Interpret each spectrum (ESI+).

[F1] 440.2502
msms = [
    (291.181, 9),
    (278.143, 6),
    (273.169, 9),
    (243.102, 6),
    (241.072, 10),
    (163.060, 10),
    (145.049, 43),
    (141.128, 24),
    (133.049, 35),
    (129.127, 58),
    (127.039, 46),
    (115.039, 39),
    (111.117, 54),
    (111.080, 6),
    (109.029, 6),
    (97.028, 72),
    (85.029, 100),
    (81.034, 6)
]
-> Likely formula C19H34O10 ([M+NH4]+, ion C19H38NO10+). Estimated probability 0.98. Observed at 2.7 min.
Assigned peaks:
  81.034 C5H5O+
  85.029 C4H5O2+
  97.028 C5H5O2+
  109.029 C6H5O2+
  111.080 C7H11O+
  111.117 C8H15+
  115.039 C5H7O3+
  127.039 C6H7O3+
  129.127 C8H17O+
  133.049 C5H9O4+
  141.128 C9H17O+
  145.049 C6H9O4+
  163.060 C6H11O5+
  241.072 C11H13O6+
  273.169 C14H25O5+
  291.181 C14H27O6+

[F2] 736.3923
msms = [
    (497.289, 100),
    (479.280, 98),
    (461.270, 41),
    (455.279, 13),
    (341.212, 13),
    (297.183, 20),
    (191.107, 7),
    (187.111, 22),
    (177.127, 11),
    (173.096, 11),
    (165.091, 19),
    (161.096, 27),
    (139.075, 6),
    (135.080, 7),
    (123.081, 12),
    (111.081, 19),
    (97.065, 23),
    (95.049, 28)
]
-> [M+NH4]+ of C38H54O13; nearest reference CC(=O)OC(C)(C)C=CC(=O)C(C)(O)C1C(O)CC2(C)C3CC=C4C(C=C(OC5OC(CO)C(O)C(O)C5O)C(=O)C4(C)C)C3(C)C(=O)CC12C, or a close isomer. Alternative with the same formula: CC(=O)OC(C)(C)C=CC(=O)C(C)(O)C1C(O)CC2(C)C3CC=C4C(=CC(OC5OC(CO)C(O)C(O)C5O)C(=O)C4(C)C)C3(C)C(=O)CC12C. Observed at 3.6 min.
Assigned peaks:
  95.049 C6H7O+
  97.065 C6H9O+
  111.081 C7H11O+
  123.081 C8H11O+
  135.080 C9H11O+
  161.096 C11H13O+
  173.096 C12H13O+
  177.127 C12H17O+
  187.111 C13H15O+
  191.107 C12H15O2+
  341.212 C22H29O3+
  479.280 C30H39O5+
  497.289 C30H41O6+

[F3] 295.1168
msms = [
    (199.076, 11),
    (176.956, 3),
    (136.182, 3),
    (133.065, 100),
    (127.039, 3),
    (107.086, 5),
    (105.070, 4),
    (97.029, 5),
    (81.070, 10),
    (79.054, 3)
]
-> The ion is C15H19O6+. Estimated probability 1.00. Observed at 4.8 min.
Assigned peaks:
  81.070 C6H9+
  97.029 C5H5O2+
  107.086 C8H11+
  133.065 C9H9O+
  199.076 C13H11O2+ (C2H8O4 lost)

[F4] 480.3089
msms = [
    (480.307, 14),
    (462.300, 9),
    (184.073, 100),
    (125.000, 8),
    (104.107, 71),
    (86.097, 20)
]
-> lysophosphatidylcholine; LPC 15:1; C23H46NO7P; [M+H]+. Observed at 4.9 min.
Assigned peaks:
  86.097 C5H12N+
  104.107 C5H14NO+
  125.000 C2H6O4P+
  184.073 C5H15NO4P+
  480.307 C23H47NO7P+ precursor

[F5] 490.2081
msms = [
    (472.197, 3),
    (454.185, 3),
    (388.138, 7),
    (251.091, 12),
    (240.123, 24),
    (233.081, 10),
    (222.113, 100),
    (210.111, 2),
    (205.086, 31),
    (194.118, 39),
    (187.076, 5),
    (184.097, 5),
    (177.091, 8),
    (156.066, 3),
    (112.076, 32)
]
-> Best ion formula, uncertain: C25H32NO9+. Estimated probability 0.80. Observed at 5.0 min.
Assigned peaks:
  112.076 C6H10NO+
  177.091 C11H13O2+
  184.097 C9H14NO3+
  187.076 C12H11O2+
  194.118 C11H16NO2+
  205.086 C12H13O3+
  222.113 C12H16NO3+
  233.081 C13H13O4+
  240.123 C12H18NO4+
  251.091 C13H15O5+
  388.138 C20H22NO7+

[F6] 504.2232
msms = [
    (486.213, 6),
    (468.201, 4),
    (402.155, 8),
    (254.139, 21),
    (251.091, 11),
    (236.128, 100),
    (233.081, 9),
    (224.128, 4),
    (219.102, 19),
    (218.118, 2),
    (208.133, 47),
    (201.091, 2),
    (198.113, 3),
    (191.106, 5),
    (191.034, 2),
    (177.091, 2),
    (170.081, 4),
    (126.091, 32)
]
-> The ion is C26H34NO9+. Estimated probability 0.94. Observed at 5.1 min.
Assigned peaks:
  126.091 C7H12NO+
  191.106 C12H15O2+
  208.133 C12H18NO2+
  219.102 C13H15O3+
  233.081 C13H13O4+
  236.128 C13H18NO3+
  251.091 C13H15O5+
  254.139 C13H20NO4+
  402.155 C21H24NO7+
  468.201 C26H30NO7+ (2 H2O lost)
  486.213 C26H32NO8+ (H2O lost)

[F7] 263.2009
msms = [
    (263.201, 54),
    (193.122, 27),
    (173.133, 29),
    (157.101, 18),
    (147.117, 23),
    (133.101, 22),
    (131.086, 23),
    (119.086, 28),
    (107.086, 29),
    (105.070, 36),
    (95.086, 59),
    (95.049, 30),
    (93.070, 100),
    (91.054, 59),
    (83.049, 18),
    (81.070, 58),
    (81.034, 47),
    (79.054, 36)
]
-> The ion is C17H27O2+. Estimated probability 1.00. Observed at 5.3 min.
Assigned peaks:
  79.054 C6H7+
  81.034 C5H5O+
  81.070 C6H9+
  83.049 C5H7O+
  91.054 C7H7+
  93.070 C7H9+
  95.049 C6H7O+
  95.086 C7H11+
  105.070 C8H9+
  107.086 C8H11+
  119.086 C9H11+
  131.086 C10H11+
  133.101 C10H13+
  147.117 C11H15+
  173.133 C13H17+ (C4H10O2 lost)
  193.122 C12H17O2+ (C5H10 lost)
  263.201 C17H27O2+ precursor

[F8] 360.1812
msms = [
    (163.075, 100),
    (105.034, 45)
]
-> The ion is C20H26NO5+. Estimated probability 0.97. Observed at 5.3 min.
Assigned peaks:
  105.034 C7H5O+
  163.075 C10H11O2+

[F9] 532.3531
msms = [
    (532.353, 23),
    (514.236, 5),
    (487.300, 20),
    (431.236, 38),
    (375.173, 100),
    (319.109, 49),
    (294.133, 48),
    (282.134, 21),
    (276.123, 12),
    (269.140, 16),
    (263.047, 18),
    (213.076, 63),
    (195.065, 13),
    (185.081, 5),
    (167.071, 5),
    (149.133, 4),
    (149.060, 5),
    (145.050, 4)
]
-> Not annotated. Observed at 5.8 min.

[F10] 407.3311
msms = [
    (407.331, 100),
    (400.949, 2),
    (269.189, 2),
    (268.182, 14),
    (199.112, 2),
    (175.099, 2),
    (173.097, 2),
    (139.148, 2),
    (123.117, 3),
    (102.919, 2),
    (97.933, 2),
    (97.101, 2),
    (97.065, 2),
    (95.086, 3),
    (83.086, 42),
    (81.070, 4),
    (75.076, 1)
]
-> Best ion formula, uncertain: C29H43O+. Estimated probability 0.63. Observed at 6.8 min.
Assigned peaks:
  81.070 C6H9+
  83.086 C6H11+
  95.086 C7H11+
  123.117 C9H15+
  139.148 C10H19+
  173.097 C12H13O+
  199.112 C14H15O+
  268.182 C19H24O+•
  269.189 C19H25O+
  407.331 C29H43O+ precursor

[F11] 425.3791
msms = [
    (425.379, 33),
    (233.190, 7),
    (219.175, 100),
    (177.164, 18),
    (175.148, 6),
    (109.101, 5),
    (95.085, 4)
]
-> The ion is C30H49O+. Likely class: Prenol lipids. Estimated probability 1.00. Observed at 6.9 min.
Assigned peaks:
  95.085 C7H11+
  109.101 C8H13+
  175.148 C13H19+
  177.164 C13H21+
  219.175 C15H23O+
  233.190 C16H25O+
  425.379 C30H49O+ precursor

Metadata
Source: Cucumis melo
Instrument: Q Exactive
Study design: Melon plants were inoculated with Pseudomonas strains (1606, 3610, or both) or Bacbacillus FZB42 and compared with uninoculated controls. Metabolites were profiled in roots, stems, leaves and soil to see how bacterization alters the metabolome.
Treatment: Pseudomonas 1606 and 3610 together
Material: root
Study: bacterized plants
